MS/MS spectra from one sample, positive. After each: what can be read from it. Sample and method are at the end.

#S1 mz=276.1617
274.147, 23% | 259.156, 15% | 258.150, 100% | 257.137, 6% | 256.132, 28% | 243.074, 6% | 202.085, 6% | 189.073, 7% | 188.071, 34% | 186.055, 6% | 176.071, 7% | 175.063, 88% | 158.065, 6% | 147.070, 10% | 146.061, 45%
Likely formula C16H21NO3 ([M+H]+, ion C16H22NO3+). Retention time: 192 s.

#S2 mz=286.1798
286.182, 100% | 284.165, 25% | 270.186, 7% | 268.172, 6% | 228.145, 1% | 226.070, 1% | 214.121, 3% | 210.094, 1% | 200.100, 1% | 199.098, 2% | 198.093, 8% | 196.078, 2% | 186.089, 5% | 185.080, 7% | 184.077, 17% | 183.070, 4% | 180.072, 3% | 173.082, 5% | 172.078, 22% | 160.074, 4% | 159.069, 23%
The ion is best explained as C18H24NO2+. Retention time: 199 s.

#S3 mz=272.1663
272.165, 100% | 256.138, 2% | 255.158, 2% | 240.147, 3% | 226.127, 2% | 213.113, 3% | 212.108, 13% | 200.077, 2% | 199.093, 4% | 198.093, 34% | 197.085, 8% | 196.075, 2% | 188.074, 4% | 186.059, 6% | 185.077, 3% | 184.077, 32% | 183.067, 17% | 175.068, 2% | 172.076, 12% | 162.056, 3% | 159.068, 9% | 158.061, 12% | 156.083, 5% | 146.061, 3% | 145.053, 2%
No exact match. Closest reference: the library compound, CCCCCC=CCc1c(C)c(O)c2ccccc2[n+]1[O-] ([M+H]+ 286.1802), shifted by -14.0157 (-CH2). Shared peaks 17, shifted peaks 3. Formula C17H21NO2, [M+H]+. The formula is firmer than the structure. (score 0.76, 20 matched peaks). Retention time: 256 s.

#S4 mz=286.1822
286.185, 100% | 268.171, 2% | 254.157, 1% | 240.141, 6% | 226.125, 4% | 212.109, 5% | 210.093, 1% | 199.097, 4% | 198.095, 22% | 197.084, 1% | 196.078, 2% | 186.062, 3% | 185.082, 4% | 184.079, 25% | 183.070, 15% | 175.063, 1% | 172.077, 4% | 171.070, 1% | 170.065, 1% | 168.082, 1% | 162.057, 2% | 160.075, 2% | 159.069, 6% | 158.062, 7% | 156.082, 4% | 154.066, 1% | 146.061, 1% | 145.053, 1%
The ion is C18H24NO2+. Retention time: 285 s.

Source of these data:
The study covers: Streptomyces cattleya RLe1, Streptomyces mobaraensis RLe3, Streptomyces albospinus RLe7, Streptomyces sp. RLe9
Mass spectrometer: micrOTOF-Q II
Preparation in this study: Cultures extracted with MeOH/ACN; LC-MS/MS on micrOTOF-Q II.
Study design: Endophytic actinobacteria from Lychnophora ericoides were grown alone and in co-culture with the pathogens Bacillus subtilis 3610 and Pseudomonas aeruginosa PAO1. Extracts were profiled by LC-MS/MS for molecular networking to find metabolites induced by the interaction.
This injection: extract: MeOH/ACN; treatment: co-culture with Pseudomonas aeruginosa PAO1; material: culture extract
Study: Endophytic actinobacteria L ericoides interacting with Pathogens Bs3610 and PAO1
Tags: Lychnophora ericoides, Actinobacteria, Endophytes, Streptomyces, Kitasatospora, Bacillus subtilis 3610
MassIVE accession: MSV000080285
